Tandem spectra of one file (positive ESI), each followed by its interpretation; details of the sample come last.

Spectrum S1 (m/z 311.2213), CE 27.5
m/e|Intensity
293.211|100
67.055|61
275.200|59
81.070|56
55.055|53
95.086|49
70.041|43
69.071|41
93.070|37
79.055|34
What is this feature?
The ion is C18H31O4+. Estimated probability 1.00.
Peak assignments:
  293.211: C18H29O3+ (H2O lost)
  95.086: C7H11+
  93.070: C7H9+
  81.070: C6H9+
  79.055: C6H7+
  69.071: C5H9+
  67.055: C5H7+
  55.055: C4H7+

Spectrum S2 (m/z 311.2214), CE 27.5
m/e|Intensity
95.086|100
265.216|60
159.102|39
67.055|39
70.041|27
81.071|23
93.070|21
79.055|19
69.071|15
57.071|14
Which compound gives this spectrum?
The ion is C18H31O4+. Estimated probability 1.00.
Peak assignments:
  265.216: C17H29O2+ (CH2O2 lost)
  159.102: C8H15O3+ (C10H16O lost)
  95.086: C7H11+
  93.070: C7H9+
  81.071: C6H9+
  79.055: C6H7+
  69.071: C5H9+
  67.055: C5H7+
  57.071: C4H9+

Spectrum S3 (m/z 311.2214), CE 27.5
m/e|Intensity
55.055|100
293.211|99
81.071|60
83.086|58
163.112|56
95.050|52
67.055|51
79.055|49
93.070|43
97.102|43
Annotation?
The ion is C18H31O4+. Estimated probability 1.00.
Peak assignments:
  293.211: C18H29O3+ (H2O lost)
  163.112: C11H15O+ (C7H16O3 lost)
  97.102: C7H13+
  95.050: C6H7O+
  93.070: C7H9+
  83.086: C6H11+
  81.071: C6H9+
  79.055: C6H7+
  67.055: C5H7+
  55.055: C4H7+

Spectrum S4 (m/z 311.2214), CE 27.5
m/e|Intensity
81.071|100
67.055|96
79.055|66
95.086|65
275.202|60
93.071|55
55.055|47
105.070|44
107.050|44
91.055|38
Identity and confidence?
The ion is C18H31O4+. Estimated probability 1.00.
Peak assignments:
  275.202: C18H27O2+ (2 H2O lost)
  107.050: C7H7O+
  105.070: C8H9+
  95.086: C7H11+
  93.071: C7H9+
  91.055: C7H7+
  81.071: C6H9+
  79.055: C6H7+
  67.055: C5H7+
  55.055: C4H7+

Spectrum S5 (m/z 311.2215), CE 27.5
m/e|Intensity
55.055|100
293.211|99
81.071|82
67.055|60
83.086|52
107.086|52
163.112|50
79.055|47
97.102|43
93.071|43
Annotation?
The ion is C18H31O4+. Estimated probability 1.00.
Peak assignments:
  293.211: C18H29O3+ (H2O lost)
  163.112: C11H15O+ (C7H16O3 lost)
  107.086: C8H11+
  97.102: C7H13+
  93.071: C7H9+
  83.086: C6H11+
  81.071: C6H9+
  79.055: C6H7+
  67.055: C5H7+
  55.055: C4H7+

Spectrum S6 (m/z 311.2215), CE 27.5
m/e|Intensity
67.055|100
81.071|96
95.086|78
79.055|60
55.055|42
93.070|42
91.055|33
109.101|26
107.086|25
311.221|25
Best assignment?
The ion is C18H31O4+. Estimated probability 1.00.
Peak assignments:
  311.221: C18H31O4+ (precursor)
  109.101: C8H13+
  107.086: C8H11+
  95.086: C7H11+
  93.070: C7H9+
  91.055: C7H7+
  81.071: C6H9+
  79.055: C6H7+
  67.055: C5H7+
  55.055: C4H7+
Chance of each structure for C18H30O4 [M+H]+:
  Sterebin A, CC(=O)C=CC1C(C)(O)C(O)C(O)C2C(C)(C)CCCC21C 0.24
  other 0.76

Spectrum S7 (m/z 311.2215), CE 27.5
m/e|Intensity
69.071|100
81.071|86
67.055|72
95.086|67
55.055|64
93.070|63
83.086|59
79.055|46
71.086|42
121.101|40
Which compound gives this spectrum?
The ion is C18H31O4+. Estimated probability 1.00.
Peak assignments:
  121.101: C9H13+ (C9H18O4 lost)
  95.086: C7H11+
  93.070: C7H9+
  83.086: C6H11+
  81.071: C6H9+
  79.055: C6H7+
  71.086: C5H11+
  69.071: C5H9+
  67.055: C5H7+
  55.055: C4H7+

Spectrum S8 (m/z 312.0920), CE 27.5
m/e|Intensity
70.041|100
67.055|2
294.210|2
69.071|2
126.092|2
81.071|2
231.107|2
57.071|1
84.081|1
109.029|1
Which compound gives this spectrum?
Unknown.

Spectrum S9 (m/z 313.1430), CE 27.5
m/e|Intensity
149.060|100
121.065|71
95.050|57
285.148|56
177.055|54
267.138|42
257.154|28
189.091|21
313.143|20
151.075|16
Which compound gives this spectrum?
The ion is C19H21O4+. Estimated probability 1.00.
Peak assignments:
  313.143: C19H21O4+ (precursor)
  257.154: C17H21O2+ (C2O2 lost)
  189.091: C12H13O2+ (C7H8O2 lost)
  177.055: C10H9O3+ (C9H12O lost)
  151.075: C9H11O2+ (C10H10O2 lost)
  149.060: C9H9O2+ (C10H12O2 lost)
  121.065: C8H9O+ (C11H12O3 lost)
  95.050: C6H7O+

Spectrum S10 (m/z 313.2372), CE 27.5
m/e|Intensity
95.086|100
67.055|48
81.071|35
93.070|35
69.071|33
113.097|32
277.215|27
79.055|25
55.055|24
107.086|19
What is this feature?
The ion is C18H33O4+. Estimated probability 1.00.
Peak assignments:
  113.097: C7H13O+
  107.086: C8H11+
  95.086: C7H11+
  93.070: C7H9+
  81.071: C6H9+
  79.055: C6H7+
  69.071: C5H9+
  67.055: C5H7+
  55.055: C4H7+

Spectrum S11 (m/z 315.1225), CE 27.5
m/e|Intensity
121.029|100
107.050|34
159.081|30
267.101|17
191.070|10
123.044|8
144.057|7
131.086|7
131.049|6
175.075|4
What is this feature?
Likely formula C18H18O5 ([M+H]+, ion C18H19O5+). Estimated probability 0.77.
Peak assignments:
  267.101: C17H15O3+ (CH4O2 lost)
  191.070: C11H11O3+ (C7H8O2 lost)
  175.075: C11H11O2+ (C7H8O3 lost)
  159.081: C11H11O+ (C7H8O4 lost)
  131.086: C10H11+ (C8H8O5 lost)
  131.049: C9H7O+ (C9H12O4 lost)
  123.044: C7H7O2+ (C11H12O3 lost)
  121.029: C7H5O2+ (C11H14O3 lost)
  107.050: C7H7O+
Chance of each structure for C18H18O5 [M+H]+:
  O=C(c1ccc(O)cc1)C1COC(c2ccc(O)cc2)C1CO 0.47
  other 0.53

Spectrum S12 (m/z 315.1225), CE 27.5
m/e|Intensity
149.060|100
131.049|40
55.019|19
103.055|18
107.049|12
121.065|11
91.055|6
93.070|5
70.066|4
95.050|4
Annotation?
The ion is C18H19O5+. Estimated probability 0.99.
Peak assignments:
  149.060: C9H9O2+ (C9H10O3 lost)
  131.049: C9H7O+ (C9H12O4 lost)
  121.065: C8H9O+ (C10H10O4 lost)
  107.049: C7H7O+
  103.055: C8H7+
  93.070: C7H9+
  91.055: C7H7+
  55.019: C3H3O+

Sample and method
Study organism: Cucurbita moschata
MS platform: Q Exactive
Title: Reference metabolome of Cucurbita moschata, several tissues, redundant spectra removed
